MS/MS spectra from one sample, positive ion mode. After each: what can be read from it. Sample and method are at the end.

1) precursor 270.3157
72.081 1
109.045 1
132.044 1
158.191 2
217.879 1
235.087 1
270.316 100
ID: Ion formula C18H40N+; adduct and structure open. Likely class: Organonitrogen compounds. Confidence 0.97. Eluted at 1.5 min.
Assigned peaks: 72.081: C4H10N+; 158.191: C10H24N+; 270.316: C18H40N+ precursor

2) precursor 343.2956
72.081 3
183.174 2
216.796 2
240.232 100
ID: Ion formula C19H39N2O3+; adduct and structure open. Likely class: Carboxylic acids and derivatives. Confidence 1.00. Eluted at 1.6 min.
Assigned peaks: 240.232: C15H30NO+

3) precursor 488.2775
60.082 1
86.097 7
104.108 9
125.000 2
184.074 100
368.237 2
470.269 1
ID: [M+H]+ of LPC 16:4, C24H42NO7P (rule-based lipid annotation). Eluted at 1.6 min.
Assigned peaks: 86.097: C5H12N+; 104.108: C5H14NO+; 184.074: C5H15NO4P+

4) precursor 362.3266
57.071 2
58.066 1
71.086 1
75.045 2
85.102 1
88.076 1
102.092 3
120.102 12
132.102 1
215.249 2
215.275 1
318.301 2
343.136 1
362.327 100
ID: Ion formula C20H44NO4+; adduct and structure open. Likely class: Organonitrogen compounds. Confidence 1.00. Eluted at 1.6 min.
Assigned peaks: 57.071: C4H9+; 58.066: C3H8N+; 71.086: C5H11+; 75.045: C3H7O2+; 85.102: C6H13+; 88.076: C4H10NO+; 102.092: C5H12NO+; 120.102: C5H14NO2+; 132.102: C6H14NO2+; 318.301: C18H40NO3+ (loss of C2H4O); 362.327: C20H44NO4+ precursor

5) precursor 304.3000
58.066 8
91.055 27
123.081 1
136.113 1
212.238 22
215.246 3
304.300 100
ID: Benzododecinium, CCCCCCCCCCCC[N+](C)(C)Cc1ccccc1 or a close isomer (C21H38N, [M]+). Likely class: Benzene and substituted derivatives. Confidence 0.96. Eluted at 1.7 min.
Assigned peaks: 58.066: C3H8N+; 91.055: C7H7+; 212.238: C14H30N+ (loss of C7H8); 304.300: C21H38N+ precursor
Candidates for C21H38N [M]+, with the chance of each: Benzododecinium, CCCCCCCCCCCC[N+](C)(C)Cc1ccccc1: 96%; not listed: 4%

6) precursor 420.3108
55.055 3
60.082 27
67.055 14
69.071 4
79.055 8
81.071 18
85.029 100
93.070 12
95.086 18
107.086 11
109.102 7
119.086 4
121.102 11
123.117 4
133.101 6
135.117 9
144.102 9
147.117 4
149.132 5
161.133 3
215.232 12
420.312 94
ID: Ion formula C25H42NO4+; adduct and structure open. Likely class: Fatty Acyls. Confidence 1.00. Eluted at 1.7 min.
Assigned peaks: 60.082: C3H10N+; 67.055: C5H7+; 69.071: C5H9+; 79.055: C6H7+; 81.071: C6H9+; 85.029: C4H5O2+; 93.070: C7H9+; 95.086: C7H11+; 107.086: C8H11+; 109.102: C8H13+; 119.086: C9H11+; 121.102: C9H13+; 123.117: C9H15+; 133.101: C10H13+; 135.117: C10H15+; 144.102: C7H14NO2+; 149.132: C11H17+; 420.312: C25H42NO4+ precursor

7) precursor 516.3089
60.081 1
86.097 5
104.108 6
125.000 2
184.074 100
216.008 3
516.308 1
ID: lysophosphatidylcholine; LPC 18:4; C26H46NO7P; [M+H]+. Eluted at 1.7 min.
Assigned peaks: 86.097: C5H12N+; 104.108: C5H14NO+; 184.074: C5H15NO4P+; 516.308: C26H47NO7P+ precursor

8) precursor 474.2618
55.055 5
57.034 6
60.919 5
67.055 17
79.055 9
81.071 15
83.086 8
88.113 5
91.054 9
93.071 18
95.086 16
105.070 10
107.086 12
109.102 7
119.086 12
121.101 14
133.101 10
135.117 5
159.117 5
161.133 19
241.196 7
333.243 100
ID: [M+H]+ of LPE 18:4, C23H40NO7P (rule-based lipid annotation). Eluted at 1.7 min.
Assigned peaks: 55.055: C4H7+; 57.034: C3H5O+; 67.055: C5H7+; 79.055: C6H7+; 81.071: C6H9+; 83.086: C6H11+; 88.113: C5H14N+; 91.054: C7H7+; 93.071: C7H9+; 95.086: C7H11+; 105.070: C8H9+; 107.086: C8H11+; 109.102: C8H13+; 119.086: C9H11+; 121.101: C9H13+; 133.101: C10H13+; 135.117: C10H15+; 159.117: C12H15+; 161.133: C12H17+; 241.196: C18H25+; 333.243: C21H33O3+

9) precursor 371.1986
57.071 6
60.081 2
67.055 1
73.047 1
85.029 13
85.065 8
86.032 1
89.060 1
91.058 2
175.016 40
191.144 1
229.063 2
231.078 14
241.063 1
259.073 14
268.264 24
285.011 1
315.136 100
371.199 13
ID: Ion formula C21H32KO3+; adduct and structure open. This ion alone may not settle the call. Confidence 0.98. Eluted at 1.8 min.
Assigned peaks: 57.071: C4H9+; 85.029: C4H5O2+; 85.065: C5H9O+; 175.016: C8H8KO2+; 231.078: C12H16KO2+; 259.073: C13H16KO3+; 315.136: C17H24KO3+ (loss of C4H8); 371.199: C21H32KO3+ precursor

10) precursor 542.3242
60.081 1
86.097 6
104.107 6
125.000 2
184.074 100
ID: Fragments are those of a lysophosphatidylcholine. Mass fits LPC 20:5, C28H48NO7P, as [M+H]+. The chain is known only by its carbons and double bonds. Eluted at 1.9 min.
Assigned peaks: 86.097: C5H12N+; 104.107: C5H14NO+; 184.074: C5H15NO4P+

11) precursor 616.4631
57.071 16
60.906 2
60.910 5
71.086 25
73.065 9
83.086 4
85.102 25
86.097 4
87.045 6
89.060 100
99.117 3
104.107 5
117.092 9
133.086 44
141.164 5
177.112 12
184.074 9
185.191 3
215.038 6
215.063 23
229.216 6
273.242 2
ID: Ion formula C30H66NO11+; adduct and structure open. Likely class: Organooxygen compounds. Confidence 0.99. Eluted at 1.9 min.
Assigned peaks: 57.071: C4H9+; 71.086: C5H11+; 73.065: C4H9O+; 83.086: C6H11+; 85.102: C6H13+; 87.045: C4H7O2+; 89.060: C4H9O2+; 117.092: C6H13O2+; 133.086: C6H13O3+; 141.164: C10H21+; 177.112: C8H17O4+; 229.216: C14H29O2+

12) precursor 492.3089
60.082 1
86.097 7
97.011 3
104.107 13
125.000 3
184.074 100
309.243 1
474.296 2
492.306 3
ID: Fragments are those of a lysophosphatidylcholine. Mass fits LPC 16:2, C24H46NO7P, as [M+H]+. Eluted at 2.0 min.
Assigned peaks: 86.097: C5H12N+; 104.107: C5H14NO+; 184.074: C5H15NO4P+; 492.306: C24H47NO7P+ precursor

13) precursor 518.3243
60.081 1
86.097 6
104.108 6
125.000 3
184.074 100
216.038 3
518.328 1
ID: Level 3: LPC 18:3 | C26H48NO7P | [M+H]+. Eluted at 2.1 min.
Assigned peaks: 86.097: C5H12N+; 104.108: C5H14NO+; 184.074: C5H15NO4P+; 518.328: C26H49NO7P+ precursor

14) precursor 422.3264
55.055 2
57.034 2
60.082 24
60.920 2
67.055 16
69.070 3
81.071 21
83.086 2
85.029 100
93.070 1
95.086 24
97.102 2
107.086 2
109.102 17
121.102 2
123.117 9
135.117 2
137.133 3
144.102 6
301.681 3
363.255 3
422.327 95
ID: CAR 18:3, C25H43NO4, [M+H]+; acylcarnitine by its class-specific fragments. Eluted at 2.1 min.
Assigned peaks: 60.082: C3H10N+; 67.055: C5H7+; 81.071: C6H9+; 85.029: C4H5O2+; 95.086: C7H11+; 109.102: C8H13+; 123.117: C9H15+; 144.102: C7H14NO2+; 422.327: C25H44NO4+ precursor

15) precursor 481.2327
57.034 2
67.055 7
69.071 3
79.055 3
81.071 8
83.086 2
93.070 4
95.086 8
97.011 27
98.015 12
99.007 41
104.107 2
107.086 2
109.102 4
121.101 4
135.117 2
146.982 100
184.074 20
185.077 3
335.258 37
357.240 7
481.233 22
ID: Ion formula C23H39NaO7P+; adduct and structure open. This ion alone may not settle the call. Confidence 0.97. Eluted at 2.1 min.
Assigned peaks: 67.055: C5H7+; 81.071: C6H9+; 95.086: C7H11+; 121.101: C9H13+; 146.982: C2H5NaO4P+; 184.074: C9H12O4+•; 335.258: C21H35O3+; 481.233: C23H39NaO7P+ precursor

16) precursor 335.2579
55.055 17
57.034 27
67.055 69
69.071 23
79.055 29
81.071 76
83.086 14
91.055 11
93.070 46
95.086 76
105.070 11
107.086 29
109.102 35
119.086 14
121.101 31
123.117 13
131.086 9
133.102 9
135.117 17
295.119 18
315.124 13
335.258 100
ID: Ion formula C21H35O3+; adduct and structure open. Possibly formed in the source. Confidence 1.00. Eluted at 2.1 min.
Assigned peaks: 55.055: C4H7+; 57.034: C3H5O+; 67.055: C5H7+; 69.071: C5H9+; 79.055: C6H7+; 81.071: C6H9+; 83.086: C6H11+; 91.055: C7H7+; 93.070: C7H9+; 95.086: C7H11+; 105.070: C8H9+; 107.086: C8H11+; 109.102: C8H13+; 119.086: C9H11+; 121.101: C9H13+; 123.117: C9H15+; 131.086: C10H11+; 133.102: C10H13+; 135.117: C10H15+; 335.258: C21H35O3+ precursor

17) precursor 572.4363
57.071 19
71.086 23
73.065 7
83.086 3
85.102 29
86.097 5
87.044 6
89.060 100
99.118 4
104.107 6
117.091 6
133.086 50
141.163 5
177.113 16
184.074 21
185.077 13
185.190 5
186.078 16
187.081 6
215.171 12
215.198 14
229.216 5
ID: Ion formula C28H62NO10+; adduct and structure open. Likely class: Organooxygen compounds. Confidence 1.00. Eluted at 2.1 min.
Assigned peaks: 57.071: C4H9+; 71.086: C5H11+; 73.065: C4H9O+; 85.102: C6H13+; 87.044: C4H7O2+; 89.060: C4H9O2+; 117.091: C6H13O2+; 133.086: C6H13O3+; 141.163: C10H21+; 177.113: C8H17O4+; 184.074: C9H12O4+•; 185.190: C12H25O+

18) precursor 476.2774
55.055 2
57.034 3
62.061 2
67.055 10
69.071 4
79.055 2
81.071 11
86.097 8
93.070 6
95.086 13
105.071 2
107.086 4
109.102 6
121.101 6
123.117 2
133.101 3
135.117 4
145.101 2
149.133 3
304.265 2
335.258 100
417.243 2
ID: Fragments are those of a lysophosphatidylethanolamine. Mass fits LPE 18:3, C23H42NO7P, as [M+H]+. The chain is known only by its carbons and double bonds. Eluted at 2.2 min.
Assigned peaks: 67.055: C5H7+; 81.071: C6H9+; 93.070: C7H9+; 95.086: C7H11+; 109.102: C8H13+; 121.101: C9H13+; 135.117: C10H15+; 335.258: C21H35O3+

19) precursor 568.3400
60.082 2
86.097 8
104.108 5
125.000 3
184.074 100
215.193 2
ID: LPC 22:6, C30H50NO7P, [M+H]+; lysophosphatidylcholine by its class-specific fragments. Eluted at 2.2 min.
Assigned peaks: 86.097: C5H12N+; 104.108: C5H14NO+; 184.074: C5H15NO4P+

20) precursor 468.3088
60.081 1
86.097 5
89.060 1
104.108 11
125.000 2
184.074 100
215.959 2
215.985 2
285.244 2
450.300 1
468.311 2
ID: Level 3: LPC 14:0 | C22H46NO7P | [M+H]+. Branching and the place of the chain on the backbone are not determined. Eluted at 2.2 min.
Assigned peaks: 86.097: C5H12N+; 104.108: C5H14NO+; 184.074: C5H15NO4P+; 468.311: C22H47NO7P+ precursor

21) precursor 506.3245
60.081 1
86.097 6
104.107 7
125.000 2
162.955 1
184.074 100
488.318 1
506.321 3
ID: [M+H]+ of LPC 17:2, C25H48NO7P (rule-based lipid annotation). Eluted at 2.2 min.
Assigned peaks: 86.097: C5H12N+; 104.107: C5H14NO+; 184.074: C5H15NO4P+; 506.321: C25H49NO7P+ precursor

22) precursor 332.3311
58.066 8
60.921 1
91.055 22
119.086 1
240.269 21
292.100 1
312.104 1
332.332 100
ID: Ion formula C23H42N+; adduct and structure open. Likely class: Benzene and substituted derivatives. Confidence 1.00. Eluted at 2.3 min.
Assigned peaks: 58.066: C3H8N+; 91.055: C7H7+; 119.086: C9H11+; 240.269: C16H34N+ (loss of C7H8); 332.332: C23H42N+ precursor

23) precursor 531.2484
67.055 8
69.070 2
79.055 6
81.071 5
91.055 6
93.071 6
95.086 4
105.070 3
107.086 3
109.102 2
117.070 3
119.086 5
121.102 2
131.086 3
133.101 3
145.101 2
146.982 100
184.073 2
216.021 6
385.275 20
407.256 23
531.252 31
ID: Ion formula C27H41NaO7P+; adduct and structure open. This ion alone may not settle the call. Confidence 0.91. Eluted at 2.3 min.
Assigned peaks: 67.055: C5H7+; 79.055: C6H7+; 81.071: C6H9+; 91.055: C7H7+; 93.071: C7H9+; 119.086: C9H11+; 146.982: C2H5NaO4P+; 385.275: C25H37O3+; 407.256: C25H36NaO3+; 531.252: C27H41NaO7P+ precursor

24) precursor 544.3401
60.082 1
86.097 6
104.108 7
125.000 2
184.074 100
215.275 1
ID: lysophosphatidylcholine; LPC 20:4; C28H50NO7P; [M+H]+. Eluted at 2.3 min.
Assigned peaks: 86.097: C5H12N+; 104.108: C5H14NO+; 184.074: C5H15NO4P+

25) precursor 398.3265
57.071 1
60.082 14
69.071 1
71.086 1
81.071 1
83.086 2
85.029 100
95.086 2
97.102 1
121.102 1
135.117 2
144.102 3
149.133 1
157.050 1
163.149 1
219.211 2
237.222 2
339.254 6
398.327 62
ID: Ion formula C23H44NO4+; adduct and structure open. Likely class: Fatty Acyls. Confidence 1.00. Eluted at 2.4 min.
Assigned peaks: 60.082: C3H10N+; 85.029: C4H5O2+; 339.254: C20H35O4+ (loss of C3H9N); 398.327: C23H44NO4+ precursor

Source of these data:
Organism or sample type: Danio rerio
Instrument: Thermo Q Exactive HF-X Orbitrap
Method: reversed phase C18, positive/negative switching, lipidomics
Time: 4 weeks
Material: muscle
Genotype: wild type
Sample: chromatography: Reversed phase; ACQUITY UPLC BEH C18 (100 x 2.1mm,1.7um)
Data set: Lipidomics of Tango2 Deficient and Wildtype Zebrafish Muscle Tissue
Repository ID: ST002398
